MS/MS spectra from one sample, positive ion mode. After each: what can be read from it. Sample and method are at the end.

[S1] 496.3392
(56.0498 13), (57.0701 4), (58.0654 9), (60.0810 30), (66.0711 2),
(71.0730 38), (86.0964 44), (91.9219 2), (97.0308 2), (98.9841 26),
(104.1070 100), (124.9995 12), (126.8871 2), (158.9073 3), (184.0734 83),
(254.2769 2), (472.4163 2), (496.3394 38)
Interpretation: [M+H]+ of LPC 16:0, C24H50NO7P (rule-based lipid annotation). Elutes at 563 s.
Peak assignments: 496.3394 precursor; 184.0734 C5H15NO4P+; 124.9995 C2H6O4P+; 104.1070 C5H14NO+; 98.9841 H4O4P+; 86.0964 C5H12N+; 60.0810 C3H10N+; 58.0654 C3H8N+; 56.0498 C3H6N+

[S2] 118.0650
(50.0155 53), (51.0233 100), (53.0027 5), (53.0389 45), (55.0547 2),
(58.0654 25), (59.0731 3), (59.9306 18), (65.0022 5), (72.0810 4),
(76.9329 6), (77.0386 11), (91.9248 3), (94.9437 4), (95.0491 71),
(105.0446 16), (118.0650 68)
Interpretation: Ion formula C8H8N+; adduct and structure open. Elutes at 577 s.
Peak assignments: 118.0650 precursor; 77.0386 C6H5+ loss of C2H3N; 53.0389 C4H5+ loss of C4H3N; 51.0233 C4H3+ loss of C4H5N; 50.0155 C4H2+•

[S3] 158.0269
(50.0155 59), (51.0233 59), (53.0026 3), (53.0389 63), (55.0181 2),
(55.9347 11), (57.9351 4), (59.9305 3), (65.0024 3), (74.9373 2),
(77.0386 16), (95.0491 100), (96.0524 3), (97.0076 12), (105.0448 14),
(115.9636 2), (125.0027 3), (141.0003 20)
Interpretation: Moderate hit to Benzenesulfonamide, NS(=O)(=O)c1ccccc1; C6H7NO2S as [M+H]+. The formula is firmer than the structure. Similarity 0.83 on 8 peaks. Elutes at 578 s.
Peak assignments: 95.0491 C6H7O+ loss of HNOS; 77.0386 C6H5+ loss of H3NO2S; 65.0024 C4HO+ loss of C2H7NOS; 55.0181 C3H3O+; 53.0389 C4H5+; 51.0233 C4H3+; 50.0155 C4H2+•

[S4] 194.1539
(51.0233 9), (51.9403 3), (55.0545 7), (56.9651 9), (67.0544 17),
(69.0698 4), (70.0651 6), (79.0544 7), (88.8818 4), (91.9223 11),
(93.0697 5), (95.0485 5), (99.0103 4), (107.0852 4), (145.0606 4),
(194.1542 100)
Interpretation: Ion formula C12H20NO+; adduct and structure open. Elutes at 585 s.
Peak assignments: 194.1542 precursor; 107.0852 C8H11+ loss of C4H9NO; 95.0485 C6H7O+ loss of C6H13N; 93.0697 C7H9+; 79.0544 C6H7+; 70.0651 C4H8N+; 69.0698 C5H9+; 67.0544 C5H7+; 55.0545 C4H7+; 51.0233 C4H3+

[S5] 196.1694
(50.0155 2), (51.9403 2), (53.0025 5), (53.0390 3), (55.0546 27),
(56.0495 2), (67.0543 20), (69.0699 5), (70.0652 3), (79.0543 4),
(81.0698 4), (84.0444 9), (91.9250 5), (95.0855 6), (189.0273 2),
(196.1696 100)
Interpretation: Likely formula C12H21NO ([M+H]+, ion C12H22NO+). Elutes at 587 s.
Chance of each structure for C12H21NO [M+H]+: 5-[(E)-oct-1-enyl]pyrrolidin-2-one, CCCCCCC=CC1CCC(=O)N1 0.16; not listed 0.84
Peak assignments: 196.1696 precursor; 95.0855 C7H11+; 84.0444 C4H6NO+; 81.0698 C6H9+; 79.0543 C6H7+; 70.0652 C4H8N+; 69.0699 C5H9+; 67.0543 C5H7+; 56.0495 C3H6N+; 55.0546 C4H7+; 53.0390 C4H5+; 53.0025 C3HO+

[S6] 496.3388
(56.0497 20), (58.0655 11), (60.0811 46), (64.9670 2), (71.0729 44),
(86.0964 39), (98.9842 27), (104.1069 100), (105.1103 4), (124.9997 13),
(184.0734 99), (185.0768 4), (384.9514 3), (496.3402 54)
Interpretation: Lipid: LPC 16:0 (C24H50NO7P, [M+H]+). Elutes at 587 s.
Peak assignments: 496.3402 precursor; 184.0734 C5H15NO4P+; 124.9997 C2H6O4P+; 104.1069 C5H14NO+; 98.9842 H4O4P+; 86.0964 C5H12N+; 60.0811 C3H10N+; 58.0655 C3H8N+; 56.0497 C3H6N+

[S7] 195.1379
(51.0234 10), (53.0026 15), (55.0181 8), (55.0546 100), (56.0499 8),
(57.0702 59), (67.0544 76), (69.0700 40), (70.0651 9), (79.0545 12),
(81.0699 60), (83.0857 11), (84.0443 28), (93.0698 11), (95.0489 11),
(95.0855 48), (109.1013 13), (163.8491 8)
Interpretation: Ion formula C12H19O2+; adduct and structure open. Elutes at 588 s.
Peak assignments: 109.1013 C8H13+ loss of C4H6O2; 95.0855 C7H11+; 95.0489 C6H7O+; 93.0698 C7H9+; 83.0857 C6H11+; 81.0699 C6H9+; 79.0545 C6H7+; 69.0700 C5H9+; 67.0544 C5H7+; 57.0702 C4H9+; 55.0546 C4H7+; 55.0181 C3H3O+; 53.0026 C3HO+; 51.0234 C4H3+

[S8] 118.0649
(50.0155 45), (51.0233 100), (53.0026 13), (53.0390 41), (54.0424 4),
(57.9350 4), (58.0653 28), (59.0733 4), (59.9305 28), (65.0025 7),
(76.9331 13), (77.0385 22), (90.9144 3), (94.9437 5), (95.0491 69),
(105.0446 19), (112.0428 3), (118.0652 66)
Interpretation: Ion formula C8H8N+; adduct and structure open. Elutes at 600 s.
Peak assignments: 118.0652 precursor; 77.0385 C6H5+ loss of C2H3N; 53.0390 C4H5+ loss of C4H3N; 51.0233 C4H3+ loss of C4H5N; 50.0155 C4H2+•

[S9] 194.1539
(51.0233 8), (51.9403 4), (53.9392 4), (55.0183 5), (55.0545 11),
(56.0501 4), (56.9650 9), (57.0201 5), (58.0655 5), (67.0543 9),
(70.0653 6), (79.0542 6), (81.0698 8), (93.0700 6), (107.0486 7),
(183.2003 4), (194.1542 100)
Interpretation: Ion formula C12H20NO+; adduct and structure open. Elutes at 608 s.
Peak assignments: 194.1542 precursor; 107.0486 C7H7O+ loss of C5H13N; 93.0700 C7H9+; 81.0698 C6H9+; 79.0542 C6H7+; 70.0653 C4H8N+; 67.0543 C5H7+; 58.0655 C3H8N+; 56.0501 C3H6N+; 55.0545 C4H7+; 55.0183 C3H3O+; 51.0233 C4H3+

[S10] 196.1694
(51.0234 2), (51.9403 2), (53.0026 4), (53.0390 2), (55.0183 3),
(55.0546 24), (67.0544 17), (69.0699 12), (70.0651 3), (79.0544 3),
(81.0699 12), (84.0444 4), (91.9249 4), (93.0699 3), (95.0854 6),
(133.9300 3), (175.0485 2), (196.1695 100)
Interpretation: Likely formula C12H21NO ([M+H]+, ion C12H22NO+). Elutes at 610 s.
Chance of each structure for C12H21NO [M+H]+: 5-[(E)-oct-1-enyl]pyrrolidin-2-one, CCCCCCC=CC1CCC(=O)N1 0.16; not listed 0.84
Peak assignments: 196.1695 precursor; 95.0854 C7H11+; 93.0699 C7H9+; 84.0444 C4H6NO+; 81.0699 C6H9+; 79.0544 C6H7+; 70.0651 C4H8N+; 69.0699 C5H9+; 67.0544 C5H7+; 55.0546 C4H7+; 55.0183 C3H3O+; 53.0390 C4H5+; 53.0026 C3HO+; 51.0234 C4H3+

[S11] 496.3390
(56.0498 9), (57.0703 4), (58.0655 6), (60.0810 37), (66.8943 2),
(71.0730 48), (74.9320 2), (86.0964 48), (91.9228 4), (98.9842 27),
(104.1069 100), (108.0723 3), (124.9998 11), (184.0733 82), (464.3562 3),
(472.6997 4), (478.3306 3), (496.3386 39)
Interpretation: Fragments are those of a lysophosphatidylcholine. Mass fits LPC 16:0, C24H50NO7P, as [M+H]+. Elutes at 610 s.
Peak assignments: 496.3386 precursor; 184.0733 C5H15NO4P+; 124.9998 C2H6O4P+; 104.1069 C5H14NO+; 98.9842 H4O4P+; 86.0964 C5H12N+; 60.0810 C3H10N+; 58.0655 C3H8N+; 56.0498 C3H6N+

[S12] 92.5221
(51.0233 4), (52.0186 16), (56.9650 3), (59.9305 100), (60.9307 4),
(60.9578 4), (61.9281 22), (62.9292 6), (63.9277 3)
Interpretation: No confident match or formula. Elutes at 611 s.

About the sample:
Organism: Homo sapiens
Acquired on: Q Exactive
Study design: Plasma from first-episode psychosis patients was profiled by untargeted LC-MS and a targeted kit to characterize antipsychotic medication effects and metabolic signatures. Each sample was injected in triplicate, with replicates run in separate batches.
Material: plasma
Clinical group: first episode psychosis
Study: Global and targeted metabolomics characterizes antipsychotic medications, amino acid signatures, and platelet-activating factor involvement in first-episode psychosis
